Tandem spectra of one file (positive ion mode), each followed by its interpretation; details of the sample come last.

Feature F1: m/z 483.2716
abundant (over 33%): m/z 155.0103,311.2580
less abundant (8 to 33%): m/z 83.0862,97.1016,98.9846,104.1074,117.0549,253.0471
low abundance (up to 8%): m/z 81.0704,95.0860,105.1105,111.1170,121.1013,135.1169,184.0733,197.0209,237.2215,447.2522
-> Likely formula C22H43O9P ([M+H]+, ion C22H44O9P+). Likely class: Glycerophospholipids. (p = 0.96). It comes off at 12.0 min.
Assigned peaks: m/z 83.0862 C6H11+; m/z 97.1016 C7H13+; m/z 98.9846 H4O4P+; m/z 117.0549 C5H9O3+; m/z 155.0103 C3H8O5P+; m/z 197.0209 C5H10O6P+; m/z 253.0471 C8H14O7P+; m/z 311.2580 C19H35O3+ loss of C3H9O6P; m/z 447.2522 C22H40O7P+ loss of 2 H2O

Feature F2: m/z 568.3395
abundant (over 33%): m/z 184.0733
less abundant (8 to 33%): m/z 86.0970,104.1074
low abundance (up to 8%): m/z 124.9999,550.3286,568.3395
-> LPC 22:6, C30H50NO7P, [M+H]+; lysophosphatidylcholine by its class-specific fragments. It comes off at 11.9 min.
Assigned peaks: m/z 86.0970 C5H12N+; m/z 104.1074 C5H14NO+; m/z 124.9999 C2H6O4P+; m/z 184.0733 C5H15NO4P+; m/z 568.3395 C30H51NO7P+ (precursor)

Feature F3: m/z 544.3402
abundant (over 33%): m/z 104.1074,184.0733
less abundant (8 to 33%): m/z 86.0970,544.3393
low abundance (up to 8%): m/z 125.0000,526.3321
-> [M+H]+ of LPC 20:4, C28H50NO7P (rule-based lipid annotation). Double-bond position and branching are not determined. It comes off at 11.9 min.
Assigned peaks: m/z 86.0970 C5H12N+; m/z 104.1074 C5H14NO+; m/z 125.0000 C2H6O4P+; m/z 184.0733 C5H15NO4P+; m/z 544.3393 C28H51NO7P+ (precursor)

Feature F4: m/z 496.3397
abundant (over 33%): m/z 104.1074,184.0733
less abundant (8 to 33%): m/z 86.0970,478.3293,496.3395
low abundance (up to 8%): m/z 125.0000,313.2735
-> Fragments are those of a lysophosphatidylcholine. Mass fits LPC 16:0, C24H50NO7P, as [M+H]+. It comes off at 11.9 min.
Assigned peaks: m/z 86.0970 C5H12N+; m/z 104.1074 C5H14NO+; m/z 125.0000 C2H6O4P+; m/z 184.0733 C5H15NO4P+; m/z 478.3293 C24H49NO6P+ loss of H2O; m/z 496.3395 C24H51NO7P+ (precursor)

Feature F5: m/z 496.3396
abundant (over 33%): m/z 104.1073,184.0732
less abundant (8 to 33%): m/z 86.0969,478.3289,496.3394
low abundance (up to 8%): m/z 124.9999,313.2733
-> Fragments are those of a lysophosphatidylcholine. Mass fits LPC 16:0, C24H50NO7P, as [M+H]+. It comes off at 12.0 min.
Assigned peaks: m/z 86.0969 C5H12N+; m/z 104.1073 C5H14NO+; m/z 124.9999 C2H6O4P+; m/z 184.0732 C5H15NO4P+; m/z 478.3289 C24H49NO6P+ loss of H2O; m/z 496.3394 C24H51NO7P+ (precursor)

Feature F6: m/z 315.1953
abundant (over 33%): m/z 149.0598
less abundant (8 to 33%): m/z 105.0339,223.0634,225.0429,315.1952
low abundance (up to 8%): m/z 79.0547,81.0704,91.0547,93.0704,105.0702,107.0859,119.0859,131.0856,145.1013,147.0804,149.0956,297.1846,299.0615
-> Composition C20H27O3+; not identified further. (p = 1.00). It comes off at 11.8 min.
Assigned peaks: m/z 79.0547 C6H7+; m/z 81.0704 C6H9+; m/z 91.0547 C7H7+; m/z 93.0704 C7H9+; m/z 105.0339 C7H5O+; m/z 105.0702 C8H9+; m/z 107.0859 C8H11+; m/z 119.0859 C9H11+ loss of C11H16O3; m/z 131.0856 C10H11+ loss of C10H16O3; m/z 145.1013 C11H13+ loss of C9H14O3; m/z 147.0804 C10H11O+ loss of C10H16O2; m/z 149.0598 C9H9O2+ loss of C11H18O; m/z 149.0956 C10H13O+ loss of C10H14O2; m/z 297.1846 C20H25O2+ loss of H2O; m/z 315.1952 C20H27O3+ (precursor)

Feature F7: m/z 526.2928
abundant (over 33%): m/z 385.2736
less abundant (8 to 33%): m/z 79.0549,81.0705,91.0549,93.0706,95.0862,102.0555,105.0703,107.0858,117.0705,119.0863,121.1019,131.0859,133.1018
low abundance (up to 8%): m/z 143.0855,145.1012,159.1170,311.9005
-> Lipid: LPE 22:6 (C27H44NO7P, [M+H]+). It comes off at 11.9 min.
Assigned peaks: m/z 79.0549 C6H7+; m/z 81.0705 C6H9+; m/z 91.0549 C7H7+; m/z 93.0706 C7H9+; m/z 95.0862 C7H11+; m/z 102.0555 C4H8NO2+; m/z 105.0703 C8H9+; m/z 107.0858 C8H11+; m/z 117.0705 C9H9+; m/z 119.0863 C9H11+; m/z 131.0859 C10H11+; m/z 133.1018 C10H13+; m/z 143.0855 C11H11+; m/z 145.1012 C11H13+; m/z 159.1170 C12H15+

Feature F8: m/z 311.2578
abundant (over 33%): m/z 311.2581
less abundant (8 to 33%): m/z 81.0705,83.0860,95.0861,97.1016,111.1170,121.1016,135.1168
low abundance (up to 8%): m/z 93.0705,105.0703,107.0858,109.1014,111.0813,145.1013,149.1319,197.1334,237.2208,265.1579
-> Composition C19H35O3+; not identified further. Likely class: Glycerolipids. (p = 1.00). It comes off at 11.8 min.
Assigned peaks: m/z 81.0705 C6H9+; m/z 83.0860 C6H11+; m/z 93.0705 C7H9+; m/z 95.0861 C7H11+; m/z 97.1016 C7H13+; m/z 105.0703 C8H9+; m/z 107.0858 C8H11+; m/z 109.1014 C8H13+; m/z 111.0813 C7H11O+; m/z 111.1170 C8H15+; m/z 135.1168 C10H15+ loss of C9H20O3; m/z 145.1013 C11H13+ loss of C8H22O3; m/z 311.2581 C19H35O3+ (precursor)

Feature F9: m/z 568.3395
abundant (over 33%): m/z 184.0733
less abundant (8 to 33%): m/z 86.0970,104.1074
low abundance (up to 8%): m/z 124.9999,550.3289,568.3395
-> [M+H]+ of LPC 22:6, C30H50NO7P (rule-based lipid annotation). It comes off at 11.8 min.
Assigned peaks: m/z 86.0970 C5H12N+; m/z 104.1074 C5H14NO+; m/z 124.9999 C2H6O4P+; m/z 184.0733 C5H15NO4P+; m/z 568.3395 C30H51NO7P+ (precursor)

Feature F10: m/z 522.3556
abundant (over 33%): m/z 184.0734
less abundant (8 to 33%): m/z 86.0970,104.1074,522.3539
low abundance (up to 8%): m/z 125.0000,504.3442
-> Level 3: LPC 18:1 | C26H52NO7P | [M+H]+. It comes off at 12.0 min.
Assigned peaks: m/z 86.0970 C5H12N+; m/z 104.1074 C5H14NO+; m/z 125.0000 C2H6O4P+; m/z 184.0734 C5H15NO4P+; m/z 522.3539 C26H53NO7P+ (precursor)

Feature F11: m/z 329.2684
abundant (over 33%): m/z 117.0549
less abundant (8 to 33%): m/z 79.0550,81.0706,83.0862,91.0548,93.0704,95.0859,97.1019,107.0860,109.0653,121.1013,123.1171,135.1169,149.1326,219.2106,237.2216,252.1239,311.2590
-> Composition C19H37O4+; not identified further. (p = 1.00). It comes off at 12.0 min.
Assigned peaks: m/z 79.0550 C6H7+; m/z 81.0706 C6H9+; m/z 83.0862 C6H11+; m/z 91.0548 C7H7+; m/z 93.0704 C7H9+; m/z 95.0859 C7H11+; m/z 97.1019 C7H13+; m/z 107.0860 C8H11+; m/z 109.0653 C7H9O+; m/z 117.0549 C5H9O3+; m/z 123.1171 C9H15+; m/z 135.1169 C10H15+ loss of C9H22O4; m/z 149.1326 C11H17+ loss of C8H20O4; m/z 219.2106 C16H27+ loss of C3H10O4; m/z 237.2216 C16H29O+ loss of C3H8O3; m/z 311.2590 C19H35O3+ loss of H2O

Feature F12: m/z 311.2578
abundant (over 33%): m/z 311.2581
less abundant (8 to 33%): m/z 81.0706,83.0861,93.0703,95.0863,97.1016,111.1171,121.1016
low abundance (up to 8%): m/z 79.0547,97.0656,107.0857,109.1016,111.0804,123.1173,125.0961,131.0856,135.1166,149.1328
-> Composition C19H35O3+; not identified further. (p = 1.00). It comes off at 12.1 min.
Assigned peaks: m/z 79.0547 C6H7+; m/z 81.0706 C6H9+; m/z 83.0861 C6H11+; m/z 93.0703 C7H9+; m/z 95.0863 C7H11+; m/z 97.0656 C6H9O+; m/z 97.1016 C7H13+; m/z 107.0857 C8H11+; m/z 109.1016 C8H13+; m/z 111.0804 C7H11O+; m/z 111.1171 C8H15+; m/z 123.1173 C9H15+ loss of C10H20O3; m/z 125.0961 C8H13O+ loss of C11H22O2; m/z 131.0856 C10H11+ loss of C9H24O3; m/z 135.1166 C10H15+ loss of C9H20O3; m/z 149.1328 C11H17+ loss of C8H18O3; m/z 311.2581 C19H35O3+ (precursor)

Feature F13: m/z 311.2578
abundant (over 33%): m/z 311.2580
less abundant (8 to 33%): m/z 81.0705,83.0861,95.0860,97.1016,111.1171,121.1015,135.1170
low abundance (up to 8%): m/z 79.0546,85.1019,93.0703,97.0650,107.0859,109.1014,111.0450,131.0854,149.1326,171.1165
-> Composition C19H35O3+; not identified further. (p = 1.00). It comes off at 11.7 min.
Assigned peaks: m/z 79.0546 C6H7+; m/z 81.0705 C6H9+; m/z 83.0861 C6H11+; m/z 85.1019 C6H13+; m/z 93.0703 C7H9+; m/z 95.0860 C7H11+; m/z 97.0650 C6H9O+; m/z 97.1016 C7H13+; m/z 107.0859 C8H11+; m/z 109.1014 C8H13+; m/z 111.0450 C6H7O2+; m/z 111.1171 C8H15+; m/z 131.0854 C10H11+ loss of C9H24O3; m/z 135.1170 C10H15+ loss of C9H20O3; m/z 149.1326 C11H17+ loss of C8H18O3; m/z 171.1165 C13H15+ loss of C6H20O3; m/z 311.2580 C19H35O3+ (precursor)

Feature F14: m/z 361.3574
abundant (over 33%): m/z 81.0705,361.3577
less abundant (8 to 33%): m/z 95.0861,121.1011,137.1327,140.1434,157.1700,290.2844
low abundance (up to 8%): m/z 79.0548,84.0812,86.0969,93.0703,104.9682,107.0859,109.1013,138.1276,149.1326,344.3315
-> Likely formula C24H44N2 ([M+H]+, ion C24H45N2+). (p = 0.96). It comes off at 12.0 min.
Possible structures for C24H44N2 [M+H]+ (probability): CC(C)=CCCC(C)=CCCC(C)=CCN(CC=C(C)C)CCCCN (in silico) 0.21; none of these 0.79
Assigned peaks: m/z 79.0548 C6H7+; m/z 81.0705 C6H9+; m/z 84.0812 C5H10N+; m/z 86.0969 C5H12N+; m/z 93.0703 C7H9+; m/z 95.0861 C7H11+; m/z 107.0859 C8H11+; m/z 109.1013 C8H13+; m/z 137.1327 C10H17+; m/z 138.1276 C9H16N+; m/z 140.1434 C9H18N+; m/z 149.1326 C11H17+; m/z 157.1700 C9H21N2+; m/z 290.2844 C20H36N+ loss of C4H9N; m/z 344.3315 C24H42N+ loss of NH3; m/z 361.3577 C24H45N2+ (precursor)

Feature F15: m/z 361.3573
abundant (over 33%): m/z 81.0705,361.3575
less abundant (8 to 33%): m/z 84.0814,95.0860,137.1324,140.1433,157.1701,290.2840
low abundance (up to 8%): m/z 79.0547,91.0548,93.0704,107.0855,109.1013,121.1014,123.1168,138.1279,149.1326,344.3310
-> Likely formula C24H44N2 ([M+H]+, ion C24H45N2+). (p = 0.97). It comes off at 11.8 min.
Possible structures for C24H44N2 [M+H]+ (probability): CC(C)=CCCC(C)=CCCC(C)=CCN(CC=C(C)C)CCCCN (in silico) 0.21; none of these 0.79
Assigned peaks: m/z 79.0547 C6H7+; m/z 81.0705 C6H9+; m/z 84.0814 C5H10N+; m/z 91.0548 C7H7+; m/z 93.0704 C7H9+; m/z 95.0860 C7H11+; m/z 107.0855 C8H11+; m/z 109.1013 C8H13+; m/z 123.1168 C9H15+; m/z 137.1324 C10H17+; m/z 138.1279 C9H16N+; m/z 140.1433 C9H18N+; m/z 149.1326 C11H17+; m/z 157.1701 C9H21N2+; m/z 290.2840 C20H36N+ loss of C4H9N; m/z 344.3310 C24H42N+ loss of NH3; m/z 361.3575 C24H45N2+ (precursor)

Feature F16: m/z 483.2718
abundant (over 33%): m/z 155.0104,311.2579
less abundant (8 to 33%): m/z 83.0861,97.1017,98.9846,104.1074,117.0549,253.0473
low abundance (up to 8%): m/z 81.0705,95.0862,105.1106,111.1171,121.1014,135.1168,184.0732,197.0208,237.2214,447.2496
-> Likely formula C22H43O9P ([M+H]+, ion C22H44O9P+). Likely class: Glycerophospholipids. (p = 0.97). It comes off at 12.1 min.
Assigned peaks: m/z 81.0705 C6H9+; m/z 83.0861 C6H11+; m/z 97.1017 C7H13+; m/z 98.9846 H4O4P+; m/z 117.0549 C5H9O3+; m/z 155.0104 C3H8O5P+; m/z 197.0208 C5H10O6P+; m/z 253.0473 C8H14O7P+; m/z 311.2579 C19H35O3+ loss of C3H9O6P

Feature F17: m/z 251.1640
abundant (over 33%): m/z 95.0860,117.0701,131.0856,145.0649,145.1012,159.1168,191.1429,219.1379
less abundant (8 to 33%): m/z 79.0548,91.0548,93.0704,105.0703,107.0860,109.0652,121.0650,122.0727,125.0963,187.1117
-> Composition C15H23O3+; not identified further. (p = 1.00). It comes off at 12.0 min.
Assigned peaks: m/z 79.0548 C6H7+ loss of C9H16O3; m/z 91.0548 C7H7+ loss of C8H16O3; m/z 93.0704 C7H9+ loss of C8H14O3; m/z 95.0860 C7H11+ loss of C8H12O3; m/z 105.0703 C8H9+ loss of C7H14O3; m/z 107.0860 C8H11+ loss of C7H12O3; m/z 109.0652 C7H9O+ loss of C8H14O2; m/z 117.0701 C9H9+ loss of C6H14O3; m/z 121.0650 C8H9O+ loss of C7H14O2; m/z 122.0727 C8H10O+•; m/z 125.0963 C8H13O+ loss of C7H10O2; m/z 131.0856 C10H11+ loss of C5H12O3; m/z 145.1012 C11H13+ loss of C4H10O3; m/z 159.1168 C12H15+ loss of C3H8O3; m/z 187.1117 C13H15O+ loss of C2H8O2; m/z 191.1429 C13H19O+ loss of C2H4O2; m/z 219.1379 C14H19O2+ loss of CH4O

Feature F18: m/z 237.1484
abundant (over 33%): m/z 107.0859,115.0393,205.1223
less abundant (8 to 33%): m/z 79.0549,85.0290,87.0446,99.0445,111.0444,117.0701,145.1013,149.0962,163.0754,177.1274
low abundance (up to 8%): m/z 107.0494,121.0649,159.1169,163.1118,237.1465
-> Composition C14H21O3+; not identified further. (p = 0.99). It comes off at 11.9 min.
Assigned peaks: m/z 79.0549 C6H7+ loss of C8H14O3; m/z 85.0290 C4H5O2+ loss of C10H16O; m/z 87.0446 C4H7O2+ loss of C10H14O; m/z 99.0445 C5H7O2+ loss of C9H14O; m/z 107.0494 C7H7O+ loss of C7H14O2; m/z 107.0859 C8H11+ loss of C6H10O3; m/z 111.0444 C6H7O2+ loss of C8H14O; m/z 115.0393 C5H7O3+ loss of C9H14; m/z 117.0701 C9H9+ loss of C5H12O3; m/z 121.0649 C8H9O+ loss of C6H12O2; m/z 145.1013 C11H13+ loss of C3H8O3; m/z 149.0962 C10H13O+ loss of C4H8O2; m/z 159.1169 C12H15+ loss of C2H6O3; m/z 163.0754 C10H11O2+ loss of C4H10O; m/z 163.1118 C11H15O+ loss of C3H6O2; m/z 177.1274 C12H17O+ loss of C2H4O2; m/z 205.1223 C13H17O2+ loss of CH4O; m/z 237.1465 C14H21O3+ (precursor)

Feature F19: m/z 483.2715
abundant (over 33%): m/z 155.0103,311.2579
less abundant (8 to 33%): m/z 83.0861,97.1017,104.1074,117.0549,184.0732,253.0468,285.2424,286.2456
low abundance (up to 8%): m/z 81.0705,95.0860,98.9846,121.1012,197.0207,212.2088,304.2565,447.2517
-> Likely formula C22H43O9P ([M+H]+, ion C22H44O9P+). (p = 0.94). It comes off at 11.8 min.
Assigned peaks: m/z 81.0705 C6H9+; m/z 83.0861 C6H11+; m/z 95.0860 C7H11+; m/z 97.1017 C7H13+; m/z 98.9846 H4O4P+; m/z 117.0549 C5H9O3+; m/z 155.0103 C3H8O5P+; m/z 184.0732 C9H12O4+•; m/z 197.0207 C5H10O6P+; m/z 285.2424 C17H33O3+ loss of C5H11O6P; m/z 311.2579 C19H35O3+ loss of C3H9O6P; m/z 447.2517 C22H40O7P+ loss of 2 H2O

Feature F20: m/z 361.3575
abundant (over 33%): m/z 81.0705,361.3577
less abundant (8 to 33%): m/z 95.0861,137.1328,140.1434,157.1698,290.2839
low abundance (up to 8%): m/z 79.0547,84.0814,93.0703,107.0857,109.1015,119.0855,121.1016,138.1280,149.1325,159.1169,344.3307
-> Likely formula C24H44N2 ([M+H]+, ion C24H45N2+). (p = 0.96). It comes off at 11.9 min.
Possible structures for C24H44N2 [M+H]+ (probability): CC(C)=CCCC(C)=CCCC(C)=CCN(CC=C(C)C)CCCCN (in silico) 0.21; none of these 0.79
Assigned peaks: m/z 79.0547 C6H7+; m/z 81.0705 C6H9+; m/z 84.0814 C5H10N+; m/z 93.0703 C7H9+; m/z 95.0861 C7H11+; m/z 107.0857 C8H11+; m/z 109.1015 C8H13+; m/z 119.0855 C9H11+; m/z 137.1328 C10H17+; m/z 138.1280 C9H16N+; m/z 140.1434 C9H18N+; m/z 149.1325 C11H17+; m/z 157.1698 C9H21N2+; m/z 159.1169 C12H15+; m/z 290.2839 C20H36N+ loss of C4H9N; m/z 344.3307 C24H42N+ loss of NH3; m/z 361.3577 C24H45N2+ (precursor)

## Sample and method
Source given for the study: environmental samples
MS platform: Q Exactive
Preparation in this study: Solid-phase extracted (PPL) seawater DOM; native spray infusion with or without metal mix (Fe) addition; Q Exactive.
Sample: material: surface seawater DOM (PPL extract); method: native electrospray, Q Exactive; treatment: metal mix added; setting: California Current Ecosystem surface seawater
Project: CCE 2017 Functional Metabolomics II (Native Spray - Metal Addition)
